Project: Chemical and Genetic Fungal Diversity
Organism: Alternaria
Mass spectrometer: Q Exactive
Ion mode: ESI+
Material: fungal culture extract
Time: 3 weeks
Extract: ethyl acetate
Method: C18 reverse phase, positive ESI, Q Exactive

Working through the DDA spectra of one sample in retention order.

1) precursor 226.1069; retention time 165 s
x 55.0544 abundance 8 ann C4H7+
x 80.0493 abundance 13 ann C5H6N+
x 83.0489 abundance 5 ann C5H7O+
x 101.0595 abundance 26 ann C5H9O2+
x 108.0441 abundance 33 ann C6H6NO+
x 120.0805 abundance 9 ann C8H10N+
x 122.0597 abundance 11 ann C7H8NO+
x 148.0753 abundance 6 ann C9H10NO+ loss of C2H6O3
x 150.0910 abundance 20 ann C9H12NO+ loss of C2H4O3
x 162.0909 abundance 9 ann C10H12NO+ loss of CH2O2 + H2O
x 167.0699 abundance 60 ann C9H11O3+ loss of C2H5NO
x 180.1014 abundance 100 ann C10H14NO2+ loss of CH2O2
x 181.1049 abundance 6
x 208.0963 abundance 49 ann C11H14NO3+ loss of H2O
Annotation: Ion C11H16NO4+, likely [M+H]+ of C11H15NO4; structure open.
Chance of each structure for C11H15NO4 [M+H]+: 5-[2-formyl-5-(hydroxymethyl)pyrrol-1-yl]pentanoic acid, O=Cc1ccc(CO)n1CCCCC(=O)O (in silico): 0.11; none of these: 0.89

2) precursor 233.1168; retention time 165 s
x 83.0489 abundance 10 ann C5H7O+
x 85.0646 abundance 22 ann C5H9O+
x 91.0540 abundance 11 ann C7H7+
x 129.0695 abundance 67 ann C10H9+
x 131.0852 abundance 22 ann C10H11+
x 145.0645 abundance 12 ann C10H9O+ loss of C4H8O2
x 145.1009 abundance 7 ann C11H13+ loss of C3H4O3
x 147.0801 abundance 10 ann C10H11O+ loss of C4H6O2
x 157.0644 abundance 100 ann C11H9O+ loss of C3H8O2
x 169.1007 abundance 10 ann C13H13+ loss of CH2O2 + H2O
x 173.0956 abundance 18 ann C12H13O+ loss of C2H4O2
x 175.0749 abundance 69 ann C11H11O2+ loss of C3H6O
x 215.1061 abundance 20 ann C14H15O2+ loss of H2O
x 233.1164 abundance 22 ann C14H17O3+ precursor
Annotation: The ion is C14H17O3+.

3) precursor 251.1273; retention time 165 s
x 71.0491 abundance 11 ann C4H7O+
x 81.0334 abundance 16 ann C5H5O+
x 85.0646 abundance 100 ann C5H9O+
x 91.0540 abundance 13 ann C7H7+
x 95.0490 abundance 11 ann C6H7O+
x 99.0439 abundance 18 ann C5H7O2+
x 113.0594 abundance 58 ann C6H9O2+
x 129.0696 abundance 39 ann C10H9+
x 131.0853 abundance 12 ann C10H11+
x 147.0801 abundance 13 ann C10H11O+
x 157.0645 abundance 84 ann C11H9O+ loss of C3H10O3
x 173.0957 abundance 11 ann C12H13O+ loss of C2H6O3
x 175.0750 abundance 32 ann C11H11O2+ loss of C3H8O2
x 215.1062 abundance 12 ann C14H15O2+ loss of 2 H2O
Annotation: The ion is C14H19O4+.

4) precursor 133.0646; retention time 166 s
x 79.0541 abundance 4 ann C6H7+ loss of C3H2O
x 91.0541 abundance 2 ann C7H7+ loss of C2H2O
x 103.0541 abundance 2 ann C8H7+ loss of CH2O
x 105.0697 abundance 39 ann C8H9+ loss of CO
x 106.0731 abundance 2
x 133.0645 abundance 100 ann C9H9O+ precursor
Annotation: The ion is C9H9O+.

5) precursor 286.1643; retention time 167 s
x 83.0490 abundance 12 ann C5H7O+
x 85.0646 abundance 14 ann C5H9O+
x 113.0594 abundance 28 ann C6H9O2+
x 129.0696 abundance 46 ann C10H9+
x 131.0853 abundance 16 ann C10H11+
x 133.0645 abundance 11 ann C9H9O+
x 145.0645 abundance 17 ann C10H9O+
x 147.0802 abundance 10 ann C10H11O+
x 157.0644 abundance 100 ann C11H9O+
x 173.0957 abundance 18 ann C12H13O+
x 175.0750 abundance 55 ann C11H11O2+
x 205.0855 abundance 10 ann C12H13O3+ loss of C2H11NO2
x 215.1062 abundance 18 ann C14H15O2+ loss of H9NO3
x 223.0959 abundance 11 ann C12H15O4+ loss of C2H9NO
Annotation: Ion C14H24NO5+, likely [M+NH4]+ of C14H20O5; structure open.

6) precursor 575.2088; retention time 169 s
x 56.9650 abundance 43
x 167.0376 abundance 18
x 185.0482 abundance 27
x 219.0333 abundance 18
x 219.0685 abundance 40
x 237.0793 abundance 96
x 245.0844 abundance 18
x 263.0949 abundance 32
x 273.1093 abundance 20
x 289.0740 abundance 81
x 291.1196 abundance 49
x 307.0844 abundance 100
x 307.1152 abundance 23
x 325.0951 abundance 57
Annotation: Unknown.

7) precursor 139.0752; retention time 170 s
x 67.0542 abundance 13 ann C5H7+ loss of C3H4O2
x 81.0334 abundance 34 ann C5H5O+ loss of C3H6O
x 91.0541 abundance 25 ann C7H7+ loss of CH4O2
x 93.0697 abundance 100 ann C7H9+ loss of CH2O2
x 95.0490 abundance 13 ann C6H7O+ loss of C2H4O
x 95.0853 abundance 11 ann C7H11+ loss of CO2
x 97.0646 abundance 14 ann C6H9O+ loss of C2H2O
x 103.0540 abundance 8 ann C8H7+ loss of 2 H2O
x 111.0803 abundance 11 ann C7H11O+ loss of CO
x 116.9659 abundance 8
x 120.0442 abundance 11
x 121.0282 abundance 11
x 121.0646 abundance 35 ann C8H9O+ loss of H2O
x 139.0750 abundance 19 ann C8H11O2+ precursor
Annotation: The ion is C8H11O2+.

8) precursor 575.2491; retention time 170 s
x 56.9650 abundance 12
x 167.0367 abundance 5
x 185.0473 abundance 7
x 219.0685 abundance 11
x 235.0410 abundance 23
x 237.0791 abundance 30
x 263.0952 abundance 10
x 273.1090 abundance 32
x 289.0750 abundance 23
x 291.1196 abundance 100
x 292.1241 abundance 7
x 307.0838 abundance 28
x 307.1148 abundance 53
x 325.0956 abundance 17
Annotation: No confident match or formula.

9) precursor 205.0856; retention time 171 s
x 117.0697 abundance 10 ann C9H9+ loss of C3H4O3
x 129.0697 abundance 8 ann C10H9+ loss of C2H4O3
x 145.0646 abundance 16 ann C10H9O+ loss of C2H4O2
x 145.1010 abundance 8
x 147.0438 abundance 12 ann C9H7O2+ loss of C3H6O
x 147.0802 abundance 23 ann C10H11O+ loss of C2H2O2
x 159.0802 abundance 11 ann C11H11O+ loss of CH2O2
x 163.0752 abundance 24 ann C10H11O2+ loss of C2H2O
x 173.0596 abundance 13 ann C11H9O2+ loss of CH4O
x 177.0906 abundance 22 ann C11H13O2+ loss of CO
x 187.0750 abundance 100 ann C12H11O2+ loss of H2O
x 187.1102 abundance 8
x 188.0339 abundance 22
x 205.0851 abundance 92 ann C12H13O3+ precursor
Annotation: The ion is C12H13O3+.

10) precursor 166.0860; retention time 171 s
x 84.9595 abundance 13
x 102.9701 abundance 4
x 120.0443 abundance 5 ann C7H6NO+ loss of C2H6O
x 120.0805 abundance 100 ann C8H10N+ loss of CH2O2
x 121.0839 abundance 6
x 131.0490 abundance 4
x 166.0860 abundance 6 ann C9H12NO2+ precursor
Annotation: The ion is C9H12NO2+.

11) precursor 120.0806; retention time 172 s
x 53.0389 abundance 2 ann C4H5+ loss of C4H5N
x 55.0181 abundance 2
x 65.0386 abundance 2 ann C5H5+ loss of C3H5N
x 79.0540 abundance 2 ann C6H7+ loss of C2H3N
x 91.0540 abundance 16 ann C7H7+ loss of CH3N
x 92.0493 abundance 14 ann C6H6N+ loss of C2H4
x 93.0697 abundance 23 ann C7H9+ loss of HCN
x 95.0489 abundance 7
x 103.0540 abundance 28 ann C8H7+ loss of NH3
x 105.0444 abundance 1
x 120.0805 abundance 100 ann C8H10N+ precursor
Annotation: The ion is C8H10N+.

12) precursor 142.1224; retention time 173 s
x 55.0545 abundance 8 ann C4H7+ loss of C4H9NO
x 60.0445 abundance 100 ann C2H6NO+ loss of C6H10
x 83.0854 abundance 30 ann C6H11+ loss of C2H5NO
x 120.0234 abundance 5
x 125.0231 abundance 5
x 142.1224 abundance 77 ann C8H16NO+ precursor
Annotation: Ion C8H16NO+, likely [M+H]+ of C8H15NO; structure open.
Chance of each structure for C8H15NO [M+H]+: N-Cyclohexylacetamide, CC(=O)NC1CCCCC1: 0.47; none of these: 0.53

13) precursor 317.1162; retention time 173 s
x 86.0599 abundance 20 ann C4H8NO+
x 86.0963 abundance 14 ann C5H12N+
x 88.0392 abundance 12 ann C3H6NO2+
x 102.0911 abundance 18 ann C5H12NO+
x 116.1067 abundance 39 ann C6H14NO+
x 123.1166 abundance 20 ann C9H15+
x 156.1016 abundance 78 ann C8H14NO2+
x 186.0579 abundance 17 ann C8H12NO2S+
x 188.0737 abundance 100 ann C8H14NO2S+
x 229.1001 abundance 35 ann C10H17N2O2S+ loss of C3H4O3
x 271.1107 abundance 20 ann C12H19N2O3S+ loss of CH2O2
x 275.1053 abundance 79 ann C11H19N2O4S+ loss of C2H2O
x 284.1104 abundance 14
x 317.1151 abundance 31 ann C13H21N2O5S+ precursor
Annotation: Ion C13H21N2O5S+, likely [M+H]+ of C13H20N2O5S; structure open. Likely class: Carboxylic acids and derivatives.

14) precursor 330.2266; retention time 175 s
x 76.0756 abundance 11 ann C3H10NO+
x 81.0698 abundance 8 ann C6H9+
x 84.0807 abundance 4 ann C5H10N+
x 102.0912 abundance 4 ann C5H12NO+
x 115.0388 abundance 4 ann C5H7O3+
x 116.1068 abundance 100 ann C6H14NO+
x 117.1102 abundance 4
x 123.1166 abundance 29 ann C9H15+
x 142.1225 abundance 4 ann C8H16NO+
x 330.2268 abundance 55 ann C17H32NO5+ precursor
Annotation: Ion C17H32NO5+, likely [M+H]+ of C17H31NO5; structure open. Likely class: Fatty Acyls.
Chance of each structure for C17H31NO5 [M+H]+: COCCN1C(C)(C)CC(OC(=O)CCCC(=O)O)CC1(C)C (in silico): 0.09; COCCN1C(C)(C)CC(OC(=O)CCC(=O)OC)CC1(C)C (in silico): 0.06; none of these: 0.85

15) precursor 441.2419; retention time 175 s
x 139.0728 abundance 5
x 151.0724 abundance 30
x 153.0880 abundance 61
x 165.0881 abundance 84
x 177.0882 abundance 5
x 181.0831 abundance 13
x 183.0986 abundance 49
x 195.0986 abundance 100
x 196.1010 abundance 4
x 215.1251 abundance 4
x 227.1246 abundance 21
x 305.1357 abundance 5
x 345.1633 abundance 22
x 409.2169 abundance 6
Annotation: Unknown.

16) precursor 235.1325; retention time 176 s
x 69.0698 abundance 100 ann C5H9+
x 79.0541 abundance 8 ann C6H7+
x 91.0541 abundance 51 ann C7H7+
x 93.0697 abundance 27 ann C7H9+
x 97.0646 abundance 17 ann C6H9O+
x 103.0540 abundance 8 ann C8H7+
x 119.0489 abundance 28 ann C8H7O+
x 121.0646 abundance 45 ann C8H9O+
x 131.0853 abundance 7 ann C10H11+
x 137.0595 abundance 31 ann C8H9O2+ loss of C6H10O
x 147.0437 abundance 14 ann C9H7O2+ loss of C5H12O
x 189.1271 abundance 7 ann C13H17O+ loss of CH2O2
x 217.1216 abundance 7 ann C14H17O2+ loss of H2O
x 235.1322 abundance 19 ann C14H19O3+ precursor
Annotation: The ion is C14H19O3+.

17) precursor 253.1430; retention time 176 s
x 69.0699 abundance 59 ann C5H9+
x 73.0647 abundance 6 ann C4H9O+
x 91.0541 abundance 6 ann C7H7+
x 93.0698 abundance 14 ann C7H9+
x 95.0490 abundance 9 ann C6H7O+
x 97.0647 abundance 18 ann C6H9O+
x 113.0960 abundance 7 ann C7H13O+
x 115.0752 abundance 100 ann C6H11O2+
x 121.0646 abundance 13 ann C8H9O+
x 123.0438 abundance 6 ann C7H7O2+
x 151.0387 abundance 7 ann C8H7O3+
x 235.0596 abundance 17
x 235.1073 abundance 6
x 235.1328 abundance 5 ann C14H19O3+ loss of H2O
Annotation: The ion is C14H21O4+.

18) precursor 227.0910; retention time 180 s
x 107.0853 abundance 4 ann C8H11+
x 125.0595 abundance 6 ann C7H9O2+
x 135.0803 abundance 6 ann C9H11O+ loss of C2H4O4
x 139.0751 abundance 4 ann C8H11O2+ loss of C3H4O3
x 149.0958 abundance 3
x 151.0724 abundance 4
x 163.0747 abundance 9 ann C10H11O2+ loss of CH2O2 + H2O
x 165.0892 abundance 15
x 167.0700 abundance 100 ann C9H11O3+ loss of C2H4O2
x 167.1064 abundance 5
x 168.0734 abundance 5
x 209.1165 abundance 5
x 227.0910 abundance 26 ann C11H15O5+ precursor
Annotation: Ion C11H15O5+, likely [M+H]+ of C11H14O5; structure open.

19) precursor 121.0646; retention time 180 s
x 53.0388 abundance 8 ann C4H5+ loss of C4H4O
x 55.0181 abundance 7 ann C3H3O+ loss of C5H6
x 65.0386 abundance 2
x 79.0541 abundance 3 ann C6H7+ loss of C2H2O
x 91.0541 abundance 45 ann C7H7+ loss of CH2O
x 92.0494 abundance 4
x 92.0575 abundance 3
x 93.0697 abundance 60 ann C7H9+ loss of CO
x 94.0730 abundance 3
x 95.0490 abundance 22 ann C6H7O+ loss of C2H2
x 103.0541 abundance 35 ann C8H7+ loss of H2O
x 104.0573 abundance 2
x 105.0446 abundance 5
x 121.0646 abundance 100 ann C8H9O+ precursor
Annotation: The ion is C8H9O+. Likely class: Benzene and substituted derivatives.

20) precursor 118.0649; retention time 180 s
x 53.0388 abundance 14 ann C4H5+ loss of C4H3N
x 57.0701 abundance 2
x 58.0654 abundance 2
x 59.0730 abundance 2
x 60.0446 abundance 2
x 69.0699 abundance 5
x 72.0807 abundance 7
x 77.0383 abundance 2
x 91.0541 abundance 60 ann C7H7+ loss of HCN
x 95.0490 abundance 32
x 105.0446 abundance 7
x 115.0541 abundance 4
x 118.0649 abundance 100 ann C8H8N+ precursor
Annotation: The ion is C8H8N+.

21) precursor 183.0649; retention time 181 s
x 93.0697 abundance 2 ann C7H9+ loss of C2H2O4
x 95.0489 abundance 4 ann C6H7O+ loss of C3H4O3
x 95.0853 abundance 3 ann C7H11+ loss of C2O4
x 111.0438 abundance 2 ann C6H7O2+ loss of C3H4O2
x 113.9634 abundance 5
x 123.0437 abundance 13 ann C7H7O2+ loss of C2H4O2
x 123.0800 abundance 5
x 125.0594 abundance 4 ann C7H9O2+ loss of C2H2O2
x 127.0751 abundance 2 ann C7H11O2+ loss of C2O2
x 137.0958 abundance 3
x 139.0751 abundance 3 ann C8H11O2+ loss of CO2
x 141.0543 abundance 8 ann C7H9O3+ loss of C2H2O
x 165.0906 abundance 3
x 183.0649 abundance 100 ann C9H11O4+ precursor
Annotation: The ion is C9H11O4+.

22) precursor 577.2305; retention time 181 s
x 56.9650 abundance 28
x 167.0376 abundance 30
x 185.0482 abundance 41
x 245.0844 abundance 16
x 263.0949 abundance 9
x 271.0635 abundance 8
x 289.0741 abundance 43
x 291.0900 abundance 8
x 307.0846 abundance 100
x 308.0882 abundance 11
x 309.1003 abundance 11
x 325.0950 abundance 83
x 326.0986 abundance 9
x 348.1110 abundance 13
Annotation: No annotation.

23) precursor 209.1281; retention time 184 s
x 120.0806 abundance 11 ann C8H10N+ loss of C3H7NO2
x 121.0646 abundance 9 ann C8H9O+ loss of C3H8N2O
x 131.0854 abundance 16 ann C10H11+ loss of CH6N2O2
x 135.0802 abundance 9 ann C9H11O+ loss of C2H6N2O
x 149.0232 abundance 9
x 149.0955 abundance 26 ann C10H13O+ loss of CH4N2O
x 149.1070 abundance 11 ann C9H13N2+ loss of C2H4O2
x 151.0390 abundance 12
x 163.0751 abundance 15 ann C10H11O2+ loss of CH6N2
x 163.1227 abundance 80 ann C10H15N2+ loss of CH2O2
x 167.0700 abundance 16
x 191.0698 abundance 23
x 191.1182 abundance 100 ann C11H15N2O+ loss of H2O
x 209.1293 abundance 90 ann C11H17N2O2+ precursor
Annotation: The ion is C11H17N2O2+.

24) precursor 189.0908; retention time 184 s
x 67.0542 abundance 32 ann C5H7+
x 79.0541 abundance 16 ann C6H7+
x 91.0540 abundance 36 ann C7H7+ loss of C5H6O2
x 105.0697 abundance 20 ann C8H9+ loss of C4H4O2
x 115.0540 abundance 16 ann C9H7+ loss of C3H6O2
x 117.0696 abundance 49 ann C9H9+ loss of C3H4O2
x 119.0853 abundance 9 ann C9H11+ loss of C3H2O2
x 128.0618 abundance 65 ann C10H8+•
x 129.0699 abundance 36 ann C10H9+ loss of C2H4O2
x 143.0853 abundance 100 ann C11H11+ loss of CH2O2
x 145.1008 abundance 14 ann C11H13+ loss of CO2
x 161.0957 abundance 10 ann C11H13O+ loss of CO
x 171.0800 abundance 26 ann C12H11O+ loss of H2O
x 189.0908 abundance 46 ann C12H13O2+ precursor
Annotation: The ion is C12H13O2+.

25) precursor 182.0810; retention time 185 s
x 80.0493 abundance 24 ann C5H6N+
x 113.9635 abundance 9
x 121.0476 abundance 4
x 122.0598 abundance 100 ann C7H8NO+ loss of C2H4O2
x 123.0438 abundance 8 ann C7H7O2+ loss of C2H5NO
x 123.0631 abundance 5
x 131.9740 abundance 4
x 137.0959 abundance 4
x 140.0703 abundance 12 ann C7H10NO2+ loss of C2H2O
x 154.0858 abundance 3
x 159.9688 abundance 3
x 164.0700 abundance 7 ann C9H10NO2+ loss of H2O
x 165.0906 abundance 5
x 182.0814 abundance 6 ann C9H12NO3+ precursor
Annotation: Ion C9H12NO3+, likely [M+H]+ of C9H11NO3; structure open.

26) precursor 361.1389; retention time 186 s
x 178.0858 abundance 9 ann C10H12NO2+
x 199.1238 abundance 6
x 227.1174 abundance 13 ann C14H15N2O+
x 235.1322 abundance 6 ann C14H19O3+
x 255.1123 abundance 39 ann C15H15N2O2+
x 273.1229 abundance 100 ann C15H17N2O3+ loss of C3H4O3
x 274.1259 abundance 10
x 283.1072 abundance 36 ann C16H15N2O3+ loss of C2H6O3
x 301.1176 abundance 58 ann C16H17N2O4+ loss of C2H4O2
x 315.1337 abundance 10 ann C17H19N2O4+ loss of CH2O2
x 321.0936 abundance 9
x 333.1437 abundance 21 ann C17H21N2O5+ loss of CO
x 343.1273 abundance 16 ann C18H19N2O5+ loss of H2O
x 361.1374 abundance 51 ann C18H21N2O6+ precursor
Annotation: Ion C18H21N2O6+, likely [M+H]+ of C18H20N2O6; structure open.
Chance of each structure for C18H20N2O6 [M+H]+: CC1=C(CCC(=O)O)C(=Cc2[nH]c(C=O)c(C)c2CCC(=O)O)NC1=O (in silico): 0.09; Cc1c(-c2[nH]c(C=O)c(CCC(=O)O)c2C)[nH]c(C=O)c1CCC(=O)O (in silico): 0.03; Cc1c(C=O)[nH]c(-c2[nH]c(C=O)c(C)c2CCC(=O)O)c1CCC(=O)O (in silico): 0.03; none of these: 0.85

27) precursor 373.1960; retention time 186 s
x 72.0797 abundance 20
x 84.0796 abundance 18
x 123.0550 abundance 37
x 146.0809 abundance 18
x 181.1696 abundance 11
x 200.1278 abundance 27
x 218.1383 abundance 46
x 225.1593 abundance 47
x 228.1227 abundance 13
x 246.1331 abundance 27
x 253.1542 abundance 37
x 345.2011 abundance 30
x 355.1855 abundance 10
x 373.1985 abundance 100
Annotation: No confident match or formula.

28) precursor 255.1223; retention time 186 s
x 69.0334 abundance 6 ann C4H5O+
x 83.0489 abundance 19 ann C5H7O+
x 139.0387 abundance 28 ann C7H7O3+
x 181.0855 abundance 10 ann C10H13O3+ loss of C3H6O2
x 191.0699 abundance 8 ann C11H11O3+ loss of C2H8O2
x 195.1012 abundance 100 ann C11H15O3+ loss of C2H4O2
x 196.1046 abundance 6
x 209.0804 abundance 19 ann C11H13O4+ loss of C2H6O
x 209.1158 abundance 5
x 237.1116 abundance 13 ann C13H17O4+ loss of H2O
x 255.1213 abundance 4 ann C13H19O5+ precursor
Annotation: Ion C13H19O5+, likely [M+H]+ of C13H18O5; structure open.

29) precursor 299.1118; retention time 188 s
x 139.0388 abundance 9 ann C7H7O3+
x 151.0386 abundance 9 ann C8H7O3+
x 155.0700 abundance 7 ann C8H11O3+
x 169.0493 abundance 12 ann C8H9O4+
x 183.0649 abundance 100 ann C9H11O4+
x 195.1013 abundance 19 ann C11H15O3+
x 197.0805 abundance 90 ann C10H13O4+
x 205.0855 abundance 11 ann C12H13O3+ loss of C2H6O4
x 221.0803 abundance 9 ann C12H13O4+ loss of C2H6O3
x 237.1117 abundance 7 ann C13H17O4+ loss of CH2O3
x 249.0753 abundance 23 ann C13H13O5+ loss of CH6O2
x 267.0859 abundance 11 ann C13H15O6+ loss of CH4O
x 281.1017 abundance 40 ann C14H17O6+ loss of H2O
x 299.1126 abundance 44 ann C14H19O7+ precursor
Annotation: The ion is C14H19O7+.

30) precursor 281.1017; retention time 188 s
x 83.0490 abundance 6 ann C5H7O+
x 123.1165 abundance 10
x 139.0387 abundance 25 ann C7H7O3+
x 139.0751 abundance 9 ann C8H11O2+
x 167.0699 abundance 11 ann C9H11O3+
x 168.0777 abundance 100 ann C9H12O3+•
x 171.1251 abundance 6
x 183.0648 abundance 11 ann C9H11O4+ loss of C5H6O2
x 219.1011 abundance 36 ann C13H15O3+ loss of CH2O3
x 235.0960 abundance 8 ann C13H15O4+ loss of CH2O2
x 245.0805 abundance 8 ann C14H13O4+ loss of 2 H2O
x 258.0912 abundance 8
x 263.0910 abundance 10 ann C14H15O5+ loss of H2O
x 281.1016 abundance 82 ann C14H17O6+ precursor
Annotation: Ion formula probably C14H17O6+.

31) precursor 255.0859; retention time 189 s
x 69.0335 abundance 7 ann C4H5O+
x 83.0490 abundance 14 ann C5H7O+
x 139.0388 abundance 20 ann C7H7O3+
x 149.0595 abundance 9 ann C9H9O2+
x 153.0907 abundance 6 ann C9H13O2+
x 181.0856 abundance 46 ann C10H13O3+ loss of C2H2O3
x 191.0700 abundance 34 ann C11H11O3+ loss of CH2O2 + H2O
x 195.1013 abundance 78
x 209.0805 abundance 100 ann C11H13O4+ loss of CH2O2
x 209.1164 abundance 6
x 210.0840 abundance 6
x 237.0753 abundance 7 ann C12H13O5+ loss of H2O
x 237.1118 abundance 13
x 255.0859 abundance 65 ann C12H15O6+ precursor
Annotation: Ion C12H15O6+, likely [M+H]+ of C12H14O6; structure open.

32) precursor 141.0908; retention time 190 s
x 55.0544 abundance 5 ann C4H7+ loss of C4H6O2
x 57.0337 abundance 5 ann C3H5O+ loss of C5H8O
x 67.0542 abundance 20 ann C5H7+ loss of C3H6O2
x 81.0698 abundance 19 ann C6H9+ loss of C2H4O2
x 85.0646 abundance 96 ann C5H9O+ loss of C3H4O
x 86.0679 abundance 4
x 93.0697 abundance 4 ann C7H9+ loss of CH4O2
x 95.0490 abundance 6 ann C6H7O+ loss of C2H6O
x 95.0853 abundance 100 ann C7H11+ loss of CH2O2
x 96.0886 abundance 6
x 113.0595 abundance 4
x 113.0958 abundance 18 ann C7H13O+ loss of CO
x 123.0802 abundance 28 ann C8H11O+ loss of H2O
x 141.0907 abundance 29 ann C8H13O2+ precursor
Annotation: Ion C8H13O2+, likely [M+H]+ of C8H12O2; structure open.

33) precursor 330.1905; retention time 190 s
x 116.1068 abundance 12
x 139.0388 abundance 16 ann C7H7O3+
x 141.9955 abundance 17
x 183.0648 abundance 24 ann C9H11O4+
x 188.0915 abundance 16 ann C8H14NO4+
x 195.0648 abundance 13
x 205.0855 abundance 22
x 221.0805 abundance 12
x 223.0960 abundance 28
x 225.1116 abundance 14 ann C12H17O4+
x 237.1116 abundance 16 ann C13H17O4+ loss of C3H11NO2
x 267.1221 abundance 11 ann C14H19O5+ loss of C2H9NO
x 285.1327 abundance 100 ann C14H21O6+ loss of C2H7N
x 288.0894 abundance 14
Annotation: Ion C16H28NO6+, likely [M+NH4]+ of C16H24O6; structure open.
